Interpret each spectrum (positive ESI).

add_spectrum(Title=1, SelectedIonMz=309.2052, Z="1+", data=[(57.0337, 9, "C3H5O+"), (79.0543, 8, "C6H7+"), (81.0697, 32, "C6H9+"), (83.0851, 9, "C6H11+"), (95.0854, 13, "C7H11+"), (97.1013, 12, "C7H13+"), (105.0701, 9, "C8H9+"), (107.0858, 12, "C8H11+"), (109.0647, 23, "C7H9O+"), (109.1014, 14, "C8H13+"), (121.1015, 9, "C9H13+"), (123.0804, 37, "C8H11O+"), (123.1172, 10, "C9H15+"), (125.0964, 18, "C8H13O+"), (126.0911, 39), (133.1018, 10, "C10H13+"), (147.1168, 11, "C11H15+"), (149.0964, 14, "C10H13O+"), (151.1108, 9, "C10H15O+"), (157.1010, 8, "C12H13+"), (166.0865, 16), (245.1891, 8, "C17H25O+"), (255.1722, 9), (263.2011, 14, "C17H27O2+"), (273.1842, 30, "C18H25O2+"), (291.1645, 26), (291.1959, 78, "C18H27O3+"), (309.2042, 100, "precursor")])
Result: The ion is C18H29O4+. Retention 12.1 min.

add_spectrum(Title=2, SelectedIonMz=279.1224, Z="1+", data=[(57.0700, 3), (67.0544, 3, "C5H7+"), (81.0700, 4, "C6H9+"), (85.0654, 3), (92.0809, 5), (95.0856, 8, "C7H11+"), (105.0700, 5, "C8H9+"), (113.0596, 10, "C6H9O2+"), (131.0492, 7, "C9H7O+"), (149.0228, 4, "C8H5O3+"), (149.0597, 76, "C9H9O2+"), (215.1421, 4), (219.1358, 19), (223.0756, 7), (233.1348, 4), (233.1543, 3), (251.0686, 4), (261.1114, 22, "C15H17O4+"), (261.1479, 6), (279.1226, 100, "precursor")])
Result: Likely formula C15H18O5 ([M+H]+, ion C15H19O5+). Retention 12.1 min.
Candidates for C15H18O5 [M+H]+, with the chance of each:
- CC(CC(=O)CC(C)c1ccc(C(=O)O)cc1)C(=O)O (in silico), p=15%
- other, p=85%

add_spectrum(Title=3, SelectedIonMz=257.1278, Z="1+", data=[(81.0698, 3, "C6H9+"), (93.0700, 3, "C7H9+"), (95.0855, 4, "C7H11+"), (143.0857, 12, "C11H11+"), (147.1169, 3, "C11H15+"), (157.1013, 23, "C12H13+"), (161.1329, 3, "C12H17+"), (171.1171, 5, "C13H15+"), (175.1479, 4), (184.1115, 3, "C13H14N+"), (185.1324, 6, "C14H17+"), (193.1586, 8), (197.1315, 2), (200.0940, 5, "C12H12N2O+•"), (201.1380, 2, "C13H17N2+"), (211.1480, 2), (212.1066, 11, "C14H14NO+"), (215.1066, 11, "C14H15O2+"), (221.1536, 5), (228.0883, 24, "C13H12N2O2+•"), (229.0986, 20), (229.1343, 40, "C14H17N2O+"), (239.1184, 4, "C15H15N2O+"), (239.1804, 3), (240.1018, 6, "C15H14NO2+"), (240.1966, 3), (242.1046, 34, "C14H14N2O2+•"), (257.1282, 100, "precursor")])
Result: The ion is C15H17N2O2+. Retention 12.2 min.

add_spectrum(Title=4, SelectedIonMz=312.1227, Z="1+", data=[(55.0545, 3), (101.0596, 6, "C5H9O2+"), (130.0651, 13, "C9H8N+"), (165.0546, 38, "C9H9O3+"), (195.0652, 100, "C10H11O4+"), (212.1435, 28, "C15H18N+"), (312.1223, 9, "precursor")])
Result: The ion is C18H18NO4+. Retention 12.2 min.

add_spectrum(Title=5, SelectedIonMz=251.1638, Z="1+", data=[(55.0544, 21, "C4H7+"), (69.0699, 20, "C5H9+"), (69.9751, 17), (81.0698, 33, "C6H9+"), (92.0768, 19), (93.0699, 26, "C7H9+"), (95.0854, 29, "C7H11+"), (100.8905, 16), (105.0701, 19, "C8H9+"), (107.0854, 21, "C8H11+"), (109.1013, 28, "C8H13+"), (121.1015, 24, "C9H13+"), (137.0597, 45, "C8H9O2+"), (145.1003, 21, "C11H13+"), (151.1134, 21), (153.0702, 17, "C12H9+"), (187.1482, 25, "C14H19+"), (195.0799, 26), (205.1586, 38, "C14H21O+"), (215.1078, 23), (215.1417, 21), (223.0753, 29), (223.1470, 22), (226.2433, 20), (233.1163, 27), (233.1530, 100, "C15H21O2+"), (233.1885, 24)])
Result: The ion is C15H23O3+. Retention 12.2 min.

add_spectrum(Title=6, SelectedIonMz=217.1082, Z="1+", data=[(157.1006, 3), (171.1166, 5), (174.1024, 74, "C10H12N3+"), (200.0817, 98, "C11H10N3O+"), (217.1071, 100, "precursor")])
Result: Likely formula C11H12N4O ([M+H]+, ion C11H13N4O+). Retention 12.3 min.

add_spectrum(Title=7, SelectedIonMz=381.3101, Z="1+", data=[(67.0543, 5, "C5H7+"), (72.0808, 81, "C4H10N+"), (81.0698, 6, "C6H9+"), (89.1073, 86, "C4H13N2+"), (99.0439, 6, "C5H7O2+"), (126.0912, 5, "C7H12NO+"), (155.0704, 14, "C8H11O3+"), (229.1951, 10), (247.2049, 9, "C17H27O+"), (257.1275, 13), (257.1897, 9), (271.1442, 10), (287.1391, 7), (289.1561, 5), (292.2269, 13, "C18H30NO2+"), (299.1388, 31), (317.1488, 27), (319.1620, 5), (328.2640, 8, "C22H34NO+"), (331.1660, 14), (345.2054, 5), (345.2903, 7, "C22H37N2O+"), (346.2733, 30, "C22H36NO2+"), (349.1750, 6), (363.1817, 6), (363.2998, 100, "C22H39N2O2+"), (364.2831, 11, "C22H38NO3+"), (381.3116, 42, "precursor")])
Result: Likely formula C22H40N2O3 ([M+H]+, ion C22H41N2O3+). Retention 12.3 min.
Candidates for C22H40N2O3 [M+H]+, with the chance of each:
- CCCCCC(O)C=CC1CCC(=O)C1CCCCC(=O)NCCCCN (in silico), p=11%
- other, p=89%

add_spectrum(Title=8, SelectedIonMz=257.1898, Z="1+", data=[(81.0697, 3, "C6H9+"), (95.0855, 2, "C7H11+"), (107.0854, 5, "C8H11+"), (119.0857, 2, "C9H11+"), (135.0801, 5, "C9H11O+"), (141.0699, 3, "C11H9+"), (145.1011, 3, "C11H13+"), (147.1168, 3, "C11H15+"), (149.0960, 2, "C10H13O+"), (149.1329, 2, "C11H17+"), (155.0855, 16, "C12H11+"), (157.1008, 2, "C12H13+"), (159.1170, 3, "C12H15+"), (161.0960, 2, "C11H13O+"), (161.1323, 3, "C12H17+"), (169.1010, 2, "C13H13+"), (183.1174, 2, "C14H15+"), (197.1332, 2, "C15H17+"), (199.1476, 4, "C15H19+"), (211.1479, 31, "C16H19+"), (213.1648, 4), (215.1790, 3, "C16H23+"), (227.1798, 9, "C17H23+"), (229.1581, 3, "C16H21O+"), (229.1950, 21, "C17H25+"), (239.1434, 2), (239.1791, 20, "C18H23+"), (257.1898, 100, "precursor")])
Result: The ion is C18H25O+. Retention 12.3 min.

add_spectrum(Title=9, SelectedIonMz=184.1695, Z="1+", data=[(55.0545, 9, "C4H7+"), (57.0700, 10, "C4H9+"), (65.9195, 3), (67.0543, 6, "C5H7+"), (69.0700, 27, "C5H9+"), (81.0698, 12, "C6H9+"), (83.0855, 36, "C6H11+"), (86.0602, 8, "C4H8NO+"), (86.0965, 9, "C5H12N+"), (93.0700, 7, "C7H9+"), (95.0855, 12, "C7H11+"), (97.0647, 13, "C6H9O+"), (97.1011, 7, "C7H13+"), (100.0757, 14, "C5H10NO+"), (107.0855, 12, "C8H11+"), (109.1013, 11, "C8H13+"), (111.0806, 15, "C7H11O+"), (114.0913, 11, "C6H12NO+"), (121.1017, 7, "C9H13+"), (125.0955, 7, "C8H13O+"), (125.1327, 12, "C9H17+"), (128.1067, 8, "C7H14NO+"), (138.0921, 6), (149.1325, 67, "C11H17+"), (166.0865, 6), (167.1432, 56, "C11H19O+"), (184.1694, 100, "precursor")])
Result: The ion is C11H22NO+. Retention 12.3 min.

add_spectrum(Title=10, SelectedIonMz=303.1950, Z="1+", data=[(81.0698, 2, "C6H9+"), (95.0854, 3, "C7H11+"), (105.0698, 2, "C8H9+"), (107.0858, 2, "C8H11+"), (109.1011, 2, "C8H13+"), (119.0852, 2, "C9H11+"), (121.1014, 2, "C9H13+"), (135.0804, 2, "C9H11O+"), (147.1163, 2, "C11H15+"), (149.0959, 3, "C10H13O+"), (153.0912, 2, "C9H13O2+"), (159.1169, 2), (161.0961, 2, "C11H13O+"), (178.0863, 8), (211.1485, 2, "C16H19+"), (215.1795, 2, "C16H23+"), (229.1939, 7), (239.1794, 14, "C18H23+"), (241.1942, 2), (243.1733, 2, "C17H23O+"), (247.1331, 6, "C15H19O3+"), (257.1278, 3), (257.1898, 41, "C18H25O+"), (271.1455, 2), (273.1846, 8, "C18H25O2+"), (285.1237, 1), (285.1847, 27, "C19H25O2+"), (303.1954, 100, "precursor")])
Result: Likely formula C19H26O3 ([M+H]+, ion C19H27O3+). Retention 12.3 min.

add_spectrum(Title=11, SelectedIonMz=405.2621, Z="1+", data=[(81.0698, 8, "C6H9+"), (85.0643, 6, "C5H9O+"), (121.0652, 7, "C8H9O+"), (145.1015, 7, "C11H13+"), (157.1008, 7, "C12H13+"), (159.1177, 7, "C12H15+"), (197.1342, 8), (209.1328, 14, "C16H17+"), (227.1427, 12, "C16H19O+"), (230.1173, 8), (237.1640, 8), (245.1534, 16, "C16H21O2+"), (259.1704, 8), (285.1840, 9, "C19H25O2+"), (291.1732, 6, "C21H23O+"), (305.2263, 9, "C23H29+"), (309.1844, 6, "C21H25O2+"), (311.2008, 6, "C21H27O2+"), (315.2107, 17, "C24H27+"), (323.2366, 17, "C23H31O+"), (333.2207, 69, "C24H29O+"), (341.2479, 8, "C23H33O2+"), (351.2316, 100, "C24H31O2+"), (369.1656, 7), (369.2009, 8), (369.2419, 91, "C24H33O3+"), (387.1772, 7), (387.2529, 70, "C24H35O4+")])
Result: The ion is C24H37O5+. Likely class: Steroids and steroid derivatives. Retention 12.3 min.

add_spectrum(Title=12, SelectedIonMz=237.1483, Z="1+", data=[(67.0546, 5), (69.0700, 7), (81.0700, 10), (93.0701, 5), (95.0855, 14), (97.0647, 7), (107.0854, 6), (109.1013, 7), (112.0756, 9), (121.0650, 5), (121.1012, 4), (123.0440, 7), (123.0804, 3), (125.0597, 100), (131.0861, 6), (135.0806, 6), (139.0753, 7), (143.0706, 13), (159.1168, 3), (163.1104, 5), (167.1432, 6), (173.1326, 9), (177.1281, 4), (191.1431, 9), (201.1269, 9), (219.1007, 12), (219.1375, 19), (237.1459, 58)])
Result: Unknown. Retention 12.3 min.

add_spectrum(Title=13, SelectedIonMz=261.1118, Z="1+", data=[(105.0697, 10, "C8H9+"), (113.0596, 4), (121.0647, 3), (131.0489, 7, "C9H7O+"), (132.0569, 5), (149.0597, 100, "C9H9O2+"), (233.1560, 3), (243.1015, 7, "C15H15O3+"), (261.1100, 14, "precursor")])
Result: The ion is C15H17O4+. Likely class: Prenol lipids. Retention 12.4 min.

add_spectrum(Title=14, SelectedIonMz=281.1534, Z="1+", data=[(92.0816, 3), (95.0852, 4, "C7H11+"), (107.0490, 15, "C7H7O+"), (109.1008, 4, "C8H13+"), (133.0648, 100, "C9H9O+"), (135.0809, 5, "C9H11O+"), (147.0803, 46, "C10H11O+"), (149.0964, 4, "C10H13O+"), (161.0961, 9, "C11H13O+"), (173.0961, 7, "C12H13O+"), (187.1118, 16, "C13H15O+"), (245.1532, 6), (263.1275, 9), (281.1572, 17)])
Result: The ion is C19H21O2+. Retention 12.4 min.

add_spectrum(Title=15, SelectedIonMz=212.1644, Z="1+", data=[(67.0543, 7, "C5H7+"), (69.0699, 11, "C5H9+"), (79.0540, 3, "C6H7+"), (81.0698, 12, "C6H9+"), (83.0855, 16, "C6H11+"), (93.0700, 7, "C7H9+"), (95.0852, 6, "C7H11+"), (97.0648, 5, "C6H9O+"), (99.0262, 5), (99.0803, 4, "C6H11O+"), (100.0758, 4, "C5H10NO+"), (107.0853, 8, "C8H11+"), (111.0803, 6, "C7H11O+"), (114.0912, 6, "C6H12NO+"), (121.1010, 6, "C9H13+"), (123.1169, 4, "C9H15+"), (126.0910, 9, "C7H12NO+"), (149.1325, 34, "C11H17+"), (159.1171, 3, "C12H15+"), (166.1224, 3, "C10H16NO+"), (166.1590, 46, "C11H20N+"), (167.1433, 15, "C11H19O+"), (177.1271, 4, "C12H17O+"), (184.1698, 9, "C11H22NO+"), (194.0800, 3), (194.1180, 6), (194.1542, 5, "C12H20NO+"), (212.1644, 100, "precursor")])
Result: The ion is C12H22NO2+. Retention 12.4 min.

add_spectrum(Title=16, SelectedIonMz=393.2745, Z="1+", data=[(60.8982, 5), (70.0652, 100, "C4H8N+"), (87.0917, 70, "C4H11N2+"), (88.0755, 16, "C4H10NO+"), (92.0775, 8), (92.0824, 6), (95.0856, 6, "C7H11+"), (109.1016, 7, "C8H13+"), (121.1010, 14, "C9H13+"), (126.0912, 7, "C7H12NO+"), (135.0805, 7, "C9H11O+"), (149.1326, 6, "C11H17+"), (155.0101, 6), (165.0908, 6, "C10H13O2+"), (184.0733, 9), (225.1643, 6), (243.1735, 17, "C17H23O+"), (253.1587, 14), (271.1691, 19), (273.1608, 7), (328.2273, 25, "C21H30NO2+"), (357.1664, 7), (357.2049, 13), (357.2531, 71, "C22H33N2O2+"), (358.2375, 17, "C22H32NO3+"), (375.2148, 23), (375.2633, 97, "C22H35N2O3+"), (393.2789, 88, "precursor")])
Result: Likely formula C22H36N2O4 ([M+H]+, ion C22H37N2O4+). Retention 12.4 min.

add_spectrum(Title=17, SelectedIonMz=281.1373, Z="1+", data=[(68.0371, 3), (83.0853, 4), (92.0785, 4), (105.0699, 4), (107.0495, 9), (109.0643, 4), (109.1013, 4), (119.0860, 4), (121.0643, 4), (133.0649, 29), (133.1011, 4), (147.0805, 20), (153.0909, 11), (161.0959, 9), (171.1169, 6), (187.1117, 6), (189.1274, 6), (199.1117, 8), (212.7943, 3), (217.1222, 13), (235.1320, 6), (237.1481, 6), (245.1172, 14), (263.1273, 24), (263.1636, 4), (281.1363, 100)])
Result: No annotation. Retention 12.4 min.

add_spectrum(Title=18, SelectedIonMz=217.1585, Z="1+", data=[(67.0543, 5, "C5H7+"), (81.0698, 8, "C6H9+"), (83.0853, 4, "C6H11+"), (91.0541, 5, "C7H7+"), (95.0856, 5, "C7H11+"), (105.0699, 11, "C8H9+"), (107.0492, 4, "C7H7O+"), (107.0854, 6, "C8H11+"), (117.0698, 6, "C9H9+"), (119.0855, 37, "C9H11+"), (121.1010, 9, "C9H13+"), (129.0698, 9, "C10H9+"), (131.0855, 10, "C10H11+"), (133.0646, 5, "C9H9O+"), (133.1008, 6, "C10H13+"), (135.0807, 4, "C9H11O+"), (135.1166, 6, "C10H15+"), (137.0959, 4, "C9H13O+"), (143.0857, 6, "C11H11+"), (157.1010, 9, "C12H13+"), (161.0966, 5, "C11H13O+"), (171.1169, 12, "C13H15+"), (189.1276, 4, "C13H17O+"), (189.1632, 6, "C14H21+"), (199.1117, 9), (199.1479, 18, "C15H19+"), (200.0805, 4), (217.1583, 100, "precursor")])
Result: The ion is C15H21O+. Retention 12.4 min.

add_spectrum(Title=19, SelectedIonMz=455.3139, Z="1+", data=[(95.0855, 24, "C7H11+"), (119.0858, 25, "C9H11+"), (121.1012, 20, "C9H13+"), (133.1011, 17, "C10H13+"), (137.0597, 17, "C8H9O2+"), (145.1010, 17, "C11H13+"), (147.1165, 16, "C11H15+"), (159.1169, 24, "C12H15+"), (161.1320, 22, "C12H17+"), (163.1481, 19, "C12H19+"), (173.1325, 26, "C13H17+"), (175.1479, 17, "C13H19+"), (177.1633, 16, "C13H21+"), (185.1327, 22, "C14H17+"), (187.1480, 64, "C14H19+"), (189.1274, 28, "C13H17O+"), (189.1632, 26, "C14H21+"), (191.1431, 27, "C13H19O+"), (199.1482, 27, "C15H19+"), (201.1637, 58, "C15H21+"), (203.1435, 19, "C14H19O+"), (203.1792, 41, "C15H23+"), (205.1587, 16, "C14H21O+"), (217.1586, 15, "C15H21O+"), (391.2992, 29, "C28H39O+"), (409.3089, 30, "C28H41O2+"), (437.3039, 35, "C29H41O3+"), (455.3171, 100, "precursor")])
Result: The ion is C29H43O4+. Retention 12.5 min.

add_spectrum(Title=20, SelectedIonMz=225.1483, Z="1+", data=[(57.0702, 4, "C4H9+"), (64.9217, 3), (83.0486, 4), (83.0852, 4), (95.0855, 5, "C7H11+"), (100.1122, 4), (123.0808, 5, "C8H11O+"), (125.0597, 30, "C7H9O2+"), (141.0346, 3), (151.0752, 11, "C9H11O2+"), (163.1117, 100, "C11H15O+"), (169.0855, 4), (181.1218, 16, "C11H17O2+"), (183.0642, 3), (207.1371, 8, "C13H19O2+"), (225.1484, 42, "precursor")])
Result: The ion is C13H21O3+. Retention 12.5 min.

add_spectrum(Title=21, SelectedIonMz=133.0648, Z="1+", data=[(77.0419, 2), (79.0541, 2, "C6H7+"), (87.0998, 2), (88.0215, 5), (89.0018, 2), (91.0541, 13, "C7H7+"), (92.0780, 3), (105.0697, 48, "C8H9+"), (115.0541, 2), (131.0852, 2), (131.1118, 2), (133.0648, 100, "precursor")])
Result: The ion is C9H9O+. Retention 12.5 min.

add_spectrum(Title=22, SelectedIonMz=313.1794, Z="1+", data=[(71.0491, 3, "C4H7O+"), (85.1012, 2, "C6H13+"), (92.0799, 2), (95.0857, 3, "C7H11+"), (113.0598, 4, "C6H9O2+"), (123.0440, 3, "C7H7O2+"), (131.0856, 3, "C10H11+"), (133.1012, 3, "C10H13+"), (141.0548, 4, "C7H9O3+"), (147.1167, 4, "C11H15+"), (159.0807, 3, "C11H11O+"), (171.1171, 2, "C13H15+"), (173.1325, 19, "C13H17+"), (201.1273, 48, "C14H17O+"), (225.1276, 7, "C16H17O+"), (239.1062, 2, "C16H15O2+"), (239.1434, 2, "C17H19O+"), (239.1790, 2, "C18H23+"), (243.1386, 8, "C16H19O2+"), (253.1212, 10, "C17H17O2+"), (257.1172, 3, "C16H17O3+"), (267.1744, 13, "C19H23O+"), (271.1317, 8), (277.1573, 7), (280.1447, 3), (285.1844, 8, "C19H25O2+"), (295.1692, 48, "C20H23O2+"), (313.1800, 100, "precursor")])
Result: The ion is C20H25O3+. Retention 12.5 min.

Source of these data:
Species: Homo sapiens
Material: stool
Extract: wet
Method: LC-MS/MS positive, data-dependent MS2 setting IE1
Treatment: vegan diet
Dataset: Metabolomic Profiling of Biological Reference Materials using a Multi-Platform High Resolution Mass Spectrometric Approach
Tags: Metabolomics, Biofluid
Repository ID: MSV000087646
